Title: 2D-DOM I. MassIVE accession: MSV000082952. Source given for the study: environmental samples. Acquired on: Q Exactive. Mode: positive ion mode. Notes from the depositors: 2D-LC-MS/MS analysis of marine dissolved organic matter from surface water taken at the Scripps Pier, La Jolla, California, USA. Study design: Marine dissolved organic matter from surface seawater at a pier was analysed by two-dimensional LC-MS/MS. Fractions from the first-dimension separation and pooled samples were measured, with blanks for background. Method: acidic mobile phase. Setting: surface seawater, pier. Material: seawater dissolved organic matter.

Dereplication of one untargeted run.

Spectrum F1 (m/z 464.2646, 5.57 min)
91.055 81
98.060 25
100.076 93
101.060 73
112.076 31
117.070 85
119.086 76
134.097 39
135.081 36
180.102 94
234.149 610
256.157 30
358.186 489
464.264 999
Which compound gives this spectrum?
Composition C25H38NO7+; not identified further.
Annotated peaks: 91.055 = C7H7+; 98.060 = C5H8NO+; 100.076 = C5H10NO+; 101.060 = C5H9O2+; 112.076 = C6H10NO+; 117.070 = C9H9+; 119.086 = C9H11+; 134.097 = C9H12N+; 135.081 = C9H11O+; 180.102 = C10H14NO2+; 234.149 = C14H20NO2+; 358.186 = C17H28NO7+ loss of C8H10; 464.264 = C25H38NO7+ precursor

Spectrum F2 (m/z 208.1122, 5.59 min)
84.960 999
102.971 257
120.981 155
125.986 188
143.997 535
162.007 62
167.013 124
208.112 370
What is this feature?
Not annotated.

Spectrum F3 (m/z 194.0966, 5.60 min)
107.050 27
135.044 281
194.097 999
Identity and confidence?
No confident match or formula.

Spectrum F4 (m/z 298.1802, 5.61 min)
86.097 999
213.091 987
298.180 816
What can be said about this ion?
C19H24NO2+; most likely C19H23NO2 as [M+H]+. No structure assigned.
Annotated peaks: 86.097 = C5H12N+; 213.091 = C14H13O2+ loss of C5H11N; 298.180 = C19H24NO2+ precursor

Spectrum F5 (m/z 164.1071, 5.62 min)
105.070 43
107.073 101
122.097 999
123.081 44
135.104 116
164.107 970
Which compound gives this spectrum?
C10H14NO+; most likely C10H13NO as [M+H]+. No structure assigned. Likely class: Benzene and substituted derivatives.
Annotated peaks: 105.070 = C8H9+ loss of C2H5NO; 107.073 = C7H9N+•; 122.097 = C8H12N+ loss of C2H2O; 123.081 = C8H11O+ loss of C2H3N; 135.104 = C9H13N+•; 164.107 = C10H14NO+ precursor
Candidates for C10H13NO [M+H]+, with the chance of each: N-(2,4-Dimethylphenyl)acetamide, CC(=O)Nc1ccc(C)cc1C (6%); N-(2,6-Dimethylphenyl)acetamide, CC(=O)Nc1c(C)cccc1C (5%); not listed (89%)

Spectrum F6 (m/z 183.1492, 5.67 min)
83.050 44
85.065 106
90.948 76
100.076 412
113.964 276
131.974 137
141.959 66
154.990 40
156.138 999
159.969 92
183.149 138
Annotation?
C10H19N2O+; most likely C10H18N2O as [M+H]+. No structure assigned.
Annotated peaks: 83.050 = C5H7O+ loss of C5H12N2; 85.065 = C5H9O+ loss of C5H10N2; 100.076 = C5H10NO+ loss of C5H9N; 156.138 = C9H18NO+ loss of HCN; 183.149 = C10H19N2O+ precursor

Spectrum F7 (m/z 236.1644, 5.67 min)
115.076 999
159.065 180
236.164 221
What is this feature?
Composition C14H22NO2+; not identified further.
Annotated peaks: 115.076 = C6H11O2+ loss of C8H11N; 236.164 = C14H22NO2+ precursor

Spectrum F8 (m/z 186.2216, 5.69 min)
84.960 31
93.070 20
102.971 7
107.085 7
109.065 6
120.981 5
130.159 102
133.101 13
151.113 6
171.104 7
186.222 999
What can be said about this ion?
Composition C12H28N+; not identified further. Likely class: Organonitrogen compounds.
Annotated peaks: 130.159 = C8H20N+ loss of C4H8; 186.222 = C12H28N+ precursor

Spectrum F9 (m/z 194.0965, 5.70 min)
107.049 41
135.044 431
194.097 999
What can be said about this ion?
Not annotated.

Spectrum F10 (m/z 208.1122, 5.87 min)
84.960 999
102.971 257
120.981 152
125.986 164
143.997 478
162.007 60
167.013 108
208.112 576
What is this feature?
Not annotated.

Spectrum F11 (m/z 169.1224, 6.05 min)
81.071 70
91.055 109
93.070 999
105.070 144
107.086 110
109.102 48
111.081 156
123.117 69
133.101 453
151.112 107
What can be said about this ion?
C10H17O2+; most likely C10H16O2 as [M+H]+. No structure assigned.
Annotated peaks: 81.071 = C6H9+ loss of C4H8O2; 91.055 = C7H7+ loss of C3H10O2; 93.070 = C7H9+ loss of C3H8O2; 105.070 = C8H9+ loss of C2H8O2; 107.086 = C8H11+ loss of C2H6O2; 109.102 = C8H13+ loss of C2H4O2; 111.081 = C7H11O+ loss of C3H6O; 123.117 = C9H15+ loss of CH2O2; 133.101 = C10H13+ loss of 2 H2O; 151.112 = C10H15O+ loss of H2O

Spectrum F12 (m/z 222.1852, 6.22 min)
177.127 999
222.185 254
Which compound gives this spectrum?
Composition C14H24NO+; not identified further.
Annotated peaks: 177.127 = C12H17O+ loss of C2H7N; 222.185 = C14H24NO+ precursor

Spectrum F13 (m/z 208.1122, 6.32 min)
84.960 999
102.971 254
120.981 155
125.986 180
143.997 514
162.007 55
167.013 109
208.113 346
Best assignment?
No confident match or formula.

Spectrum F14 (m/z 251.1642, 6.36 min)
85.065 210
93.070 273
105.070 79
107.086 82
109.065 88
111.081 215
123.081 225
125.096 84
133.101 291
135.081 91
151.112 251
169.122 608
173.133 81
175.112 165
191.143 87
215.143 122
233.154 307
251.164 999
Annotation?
Composition C15H23O3+; not identified further.
Annotated peaks: 85.065 = C5H9O+ loss of C10H14O2; 93.070 = C7H9+ loss of C8H14O3; 105.070 = C8H9+ loss of C7H14O3; 107.086 = C8H11+ loss of C7H12O3; 109.065 = C7H9O+ loss of C8H14O2; 111.081 = C7H11O+ loss of C8H12O2; 123.081 = C8H11O+ loss of C7H12O2; 125.096 = C8H13O+ loss of C7H10O2; 133.101 = C10H13+ loss of C5H10O3; 135.081 = C9H11O+ loss of C6H12O2; 151.112 = C10H15O+ loss of C5H8O2; 169.122 = C10H17O2+ loss of C5H6O; 173.133 = C13H17+ loss of C2H6O3; 175.112 = C12H15O+ loss of C3H8O2; 191.143 = C13H19O+ loss of C2H4O2; 215.143 = C15H19O+ loss of 2 H2O; 233.154 = C15H21O2+ loss of H2O; 251.164 = C15H23O3+ precursor

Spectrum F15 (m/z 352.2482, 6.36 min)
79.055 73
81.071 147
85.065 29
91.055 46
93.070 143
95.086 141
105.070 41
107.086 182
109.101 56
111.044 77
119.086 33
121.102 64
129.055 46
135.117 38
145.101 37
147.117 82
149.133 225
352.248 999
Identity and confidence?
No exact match. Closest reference: FA 18:3 amide of glycine ([M+H]+ 336.2533), shifted by +15.9949 (+O). Formula C20H33NO4, [M+H]+. The formula is firmer than the structure.
Annotated peaks: 79.055 = C6H7+; 81.071 = C6H9+; 85.065 = C5H9O+; 91.055 = C7H7+; 93.070 = C7H9+; 95.086 = C7H11+; 105.070 = C8H9+; 107.086 = C8H11+; 109.101 = C8H13+; 111.044 = C6H7O2+; 119.086 = C9H11+; 121.102 = C9H13+; 135.117 = C10H15+; 145.101 = C11H13+; 147.117 = C11H15+; 149.133 = C11H17+; 352.248 = C20H34NO4+ precursor

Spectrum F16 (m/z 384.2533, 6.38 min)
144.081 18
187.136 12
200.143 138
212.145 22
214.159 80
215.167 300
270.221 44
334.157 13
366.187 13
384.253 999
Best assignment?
Composition C24H34NO3+; not identified further.
Annotated peaks: 144.081 = C10H10N+; 200.143 = C14H18N+ loss of C10H16O3; 212.145 = C15H18N+ loss of C9H16O3; 214.159 = C15H20N+ loss of C9H14O3; 215.167 = C15H21N+•; 270.221 = C19H28N+ loss of C5H6O3; 384.253 = C24H34NO3+ precursor

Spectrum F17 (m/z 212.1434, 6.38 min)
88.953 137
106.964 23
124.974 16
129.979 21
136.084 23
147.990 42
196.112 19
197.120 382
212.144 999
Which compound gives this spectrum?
Unassigned.

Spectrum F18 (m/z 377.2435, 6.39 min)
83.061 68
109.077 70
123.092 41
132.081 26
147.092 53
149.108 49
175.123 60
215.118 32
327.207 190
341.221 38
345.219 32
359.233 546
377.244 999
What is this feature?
C21H33N2O4+; most likely C21H32N2O4 as [M+H]+. No structure assigned.
Annotated peaks: 83.061 = C4H7N2+; 109.077 = C6H9N2+; 123.092 = C7H11N2+; 132.081 = C9H10N+; 147.092 = C9H11N2+; 149.108 = C9H13N2+; 175.123 = C11H15N2+; 215.118 = C13H15N2O+ loss of C8H18O3; 327.207 = C20H27N2O2+ loss of CH6O2; 345.219 = C20H29N2O3+ loss of CH4O; 359.233 = C21H31N2O3+ loss of H2O; 377.244 = C21H33N2O4+ precursor

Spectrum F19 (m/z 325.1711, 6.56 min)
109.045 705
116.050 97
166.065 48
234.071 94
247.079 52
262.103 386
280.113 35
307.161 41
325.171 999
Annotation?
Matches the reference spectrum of Citalopram. Formula C20H21FN2O, ion [M+H]+, structure C1OC(CCCN(C)C)(c2ccc(F)cc2)c2ccc(C#N)cc21. Regioisomers cannot be ruled out by MS2.
Annotated peaks: 109.045 = C7H6F+ fluorobenzyl; 116.050 = C8H6N+; 166.065 = C12H8N+ loss of C8H14FNO; 262.103 = C18H13FN+ loss of C2H9NO; 280.113 = C18H15FNO+ loss of C2H7N; 307.161 = C20H20FN2+ loss of H2O; 325.171 = C20H22FN2O+ precursor

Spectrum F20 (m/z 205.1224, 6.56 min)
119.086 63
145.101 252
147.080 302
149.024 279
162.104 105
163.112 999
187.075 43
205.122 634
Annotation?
Composition C13H17O2+; not identified further.
Annotated peaks: 119.086 = C9H11+ loss of C4H6O2; 145.101 = C11H13+ loss of C2H4O2; 147.080 = C10H11O+ loss of C3H6O; 162.104 = C11H14O+•; 163.112 = C11H15O+ loss of C2H2O; 205.122 = C13H17O2+ precursor

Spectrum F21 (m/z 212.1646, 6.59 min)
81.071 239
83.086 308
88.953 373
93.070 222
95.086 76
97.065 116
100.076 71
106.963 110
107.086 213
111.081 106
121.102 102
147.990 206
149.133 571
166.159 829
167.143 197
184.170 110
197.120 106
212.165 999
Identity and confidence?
Composition C12H22NO2+; not identified further.
Annotated peaks: 81.071 = C6H9+ loss of C6H13NO2; 83.086 = C6H11+ loss of C6H11NO2; 93.070 = C7H9+ loss of C5H13NO2; 95.086 = C7H11+ loss of C5H11NO2; 97.065 = C6H9O+ loss of C6H13NO; 100.076 = C5H10NO+ loss of C7H12O; 107.086 = C8H11+ loss of C4H11NO2; 111.081 = C7H11O+ loss of C5H11NO; 121.102 = C9H13+ loss of C3H9NO2; 149.133 = C11H17+ loss of CH5NO2; 166.159 = C11H20N+ loss of CH2O2; 167.143 = C11H19O+ loss of CH3NO; 184.170 = C11H22NO+ loss of CO; 212.165 = C12H22NO2+ precursor
Candidates, with the chance of each: azacyclotridecane-2,13-dione, O=C1CCCCCCCCCCC(=O)N1 as [M+H]+ (16%); 12-amino-12-oxododecanoic acid, NC(=O)CCCCCCCCCCC(=O)O as [M+H-H2O]+ (in silico) (9%); not listed (75%)

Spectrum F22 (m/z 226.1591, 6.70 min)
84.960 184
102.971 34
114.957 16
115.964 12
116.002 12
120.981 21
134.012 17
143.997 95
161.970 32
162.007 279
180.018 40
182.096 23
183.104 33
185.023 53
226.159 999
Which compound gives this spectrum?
No annotation.

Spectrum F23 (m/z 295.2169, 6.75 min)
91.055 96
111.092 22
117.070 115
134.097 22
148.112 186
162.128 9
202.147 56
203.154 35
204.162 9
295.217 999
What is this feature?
Composition C20H27N2+; not identified further. Likely class: Organonitrogen compounds.
Annotated peaks: 91.055 = C7H7+; 111.092 = C6H11N2+ loss of C14H16; 117.070 = C9H9+ loss of C11H18N2; 134.097 = C9H12N+ loss of C11H15N; 148.112 = C10H14N+ loss of C10H13N; 162.128 = C11H16N+ loss of C9H11N; 202.147 = C13H18N2+•; 203.154 = C13H19N2+ loss of C7H8; 295.217 = C20H27N2+ precursor

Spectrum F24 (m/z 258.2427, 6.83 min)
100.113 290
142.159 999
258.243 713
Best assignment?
C15H32NO2+; most likely C15H31NO2 as [M+H]+. No structure assigned.
Annotated peaks: 100.113 = C6H14N+ loss of C9H18O2; 142.159 = C9H20N+ loss of C6H12O2; 258.243 = C15H32NO2+ precursor

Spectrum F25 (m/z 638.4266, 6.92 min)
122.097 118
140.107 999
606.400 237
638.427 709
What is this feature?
Ion C35H60NO9+; neutral C35H59NO9, RDBE 7; structure open.
Annotated peaks: 122.097 = C8H12N+; 140.107 = C8H14NO+; 606.400 = C34H56NO8+ loss of CH4O; 638.427 = C35H60NO9+ precursor

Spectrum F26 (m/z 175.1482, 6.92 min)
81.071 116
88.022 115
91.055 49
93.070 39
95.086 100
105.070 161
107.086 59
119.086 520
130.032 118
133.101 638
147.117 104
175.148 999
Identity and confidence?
Composition C13H19+; not identified further.
Annotated peaks: 81.071 = C6H9+ loss of C7H10; 91.055 = C7H7+ loss of C6H12; 93.070 = C7H9+ loss of C6H10; 95.086 = C7H11+ loss of C6H8; 105.070 = C8H9+ loss of C5H10; 107.086 = C8H11+ loss of C5H8; 119.086 = C9H11+ loss of C4H8; 133.101 = C10H13+ loss of C3H6; 147.117 = C11H15+ loss of C2H4; 175.148 = C13H19+ precursor
Candidates for C13H20O [M+H-H2O]+, with the chance of each: 2,5,5-trimethyl-1,3,6,7-tetrahydronaphthalen-2-ol, CC1(O)CC=C2C(=CCCC2(C)C)C1 (12%); CC1=CC2=CC(O)CC(C)(C)C2CC1 (in silico) (3%); not listed (85%)

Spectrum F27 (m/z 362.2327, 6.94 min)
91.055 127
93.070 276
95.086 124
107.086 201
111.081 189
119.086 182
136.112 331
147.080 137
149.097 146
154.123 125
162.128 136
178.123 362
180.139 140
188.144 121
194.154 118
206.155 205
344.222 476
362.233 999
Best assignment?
C21H32NO4+; most likely C21H31NO4 as [M+H]+. No structure assigned.
Annotated peaks: 91.055 = C7H7+; 93.070 = C7H9+; 95.086 = C7H11+; 107.086 = C8H11+; 111.081 = C7H11O+; 119.086 = C9H11+; 136.112 = C9H14N+; 147.080 = C10H11O+; 149.097 = C10H13O+; 154.123 = C9H16NO+; 162.128 = C11H16N+; 178.123 = C11H16NO+ loss of C10H16O3; 180.139 = C11H18NO+ loss of C10H14O3; 188.144 = C13H18N+ loss of C8H14O4; 194.154 = C12H20NO+ loss of C9H12O3; 206.155 = C13H20NO+ loss of C8H12O3; 344.222 = C21H30NO3+ loss of H2O; 362.233 = C21H32NO4+ precursor

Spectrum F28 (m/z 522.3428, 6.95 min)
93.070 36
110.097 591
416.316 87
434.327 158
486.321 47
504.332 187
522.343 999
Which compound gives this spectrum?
Composition C29H48NO7+; not identified further.
Annotated peaks: 93.070 = C7H9+; 110.097 = C7H12N+; 416.316 = C26H42NO3+ loss of C3H6O4; 434.327 = C26H44NO4+ loss of C3H4O3; 486.321 = C29H44NO5+ loss of 2 H2O; 504.332 = C29H46NO6+ loss of H2O; 522.343 = C29H48NO7+ precursor

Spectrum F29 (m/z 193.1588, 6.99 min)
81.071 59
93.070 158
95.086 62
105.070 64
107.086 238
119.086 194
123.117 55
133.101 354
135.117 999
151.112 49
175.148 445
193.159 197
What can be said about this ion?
C13H21O+; most likely C13H20O as [M+H]+. No structure assigned.
Annotated peaks: 81.071 = C6H9+ loss of C7H12O; 93.070 = C7H9+ loss of C6H12O; 95.086 = C7H11+ loss of C6H10O; 105.070 = C8H9+ loss of C5H12O; 107.086 = C8H11+ loss of C5H10O; 119.086 = C9H11+ loss of C4H10O; 123.117 = C9H15+ loss of C4H6O; 133.101 = C10H13+ loss of C3H8O; 135.117 = C10H15+ loss of C3H6O; 151.112 = C10H15O+ loss of C3H6; 175.148 = C13H19+ loss of H2O; 193.159 = C13H21O+ precursor
Candidates for C13H20O [M+H]+, with the chance of each: Ionone, CC(=O)C=CC1C(C)=CCCC1(C)C (10%); 1-(3-methyl-6-prop-1-en-2-ylcyclohex-2-en-1-yl)propan-2-one, C=C(C)C1CCC(C)=CC1CC(C)=O (5%); pseudoionone, CC(=O)C=CC=C(C)CCC=C(C)C (4%); not listed (81%)
